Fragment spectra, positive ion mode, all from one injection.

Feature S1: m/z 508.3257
109.0642;21 110.0960;795(C7H12N+) 250.1792;23 332.2591;23 350.2666;23 416.3156;122(C26H42NO3+ (loss of C2H4O4)) 434.3254;261(C26H44NO4+ (loss of C2H2O3)) 454.2932;45(C28H40NO4+ (loss of 3 H2O)) 462.3221;28 472.3045;378(C28H42NO5+ (loss of 2 H2O)) 490.3150;999(C28H44NO6+ (loss of H2O)) 508.3260;380(precursor)
What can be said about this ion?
Ion formula C28H46NO7+; adduct and structure open. Estimated probability 0.99. Elutes at 537 s.

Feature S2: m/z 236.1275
71.0851;93(C5H11+) 88.1112;66(C5H14N+) 148.0390;756(C8H6NO2+ (loss of C5H12O)) 149.0229;999(C8H5O3+ (loss of C5H13N)) 168.0560;71 190.0609;220 190.1210;132 191.1292;54 192.0571;200 200.0619;94 211.0533;68 216.0564;215 218.1169;719(C13H16NO2+ (loss of H2O)) 220.0507;144 221.0955;113 224.0611;296 236.1285;956(precursor)
What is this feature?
C13H18NO3+; most likely C13H17NO3 as [M+H]+. No structure assigned. Estimated probability 0.99. Elutes at 538 s.

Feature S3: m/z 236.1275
71.0852;86(C5H11+) 88.1116;79(C5H14N+) 130.0281;34 148.0390;757(C8H6NO2+ (loss of C5H12O)) 149.0230;999(C8H5O3+ (loss of C5H13N)) 190.0608;64 190.1214;38 192.0564;51 200.0621;23 216.0566;44 218.1170;707(C13H16NO2+ (loss of H2O)) 220.0514;38 221.0962;30 224.0617;55 236.1287;295(precursor)
Annotation?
C13H18NO3+; most likely C13H17NO3 as [M+H]+. No structure assigned. Estimated probability 0.99. Elutes at 539 s.
Candidates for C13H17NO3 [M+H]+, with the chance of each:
- 2-(2-methylbutylcarbamoyl)benzoic acid, CCC(C)CNC(=O)c1ccccc1C(=O)O, p=0.20
- 2-(3-methylbutylcarbamoyl)benzoic acid, CC(C)CCNC(=O)c1ccccc1C(=O)O, p=0.05
- something else, p=0.75

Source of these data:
Source given for the study: environmental samples
Instrument: Q Exactive
Preparation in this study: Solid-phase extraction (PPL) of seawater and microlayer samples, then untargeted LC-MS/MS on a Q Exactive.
Extract: solid-phase extraction (PPL)
Material: dissolved organic matter
Setting: seaspray mesocosm
Title: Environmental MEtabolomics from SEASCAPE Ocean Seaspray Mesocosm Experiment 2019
Tags: Environmental Metabolomics, Seaspray Aerosol, DOM, Dissolved Organic Matter, Exometabolome
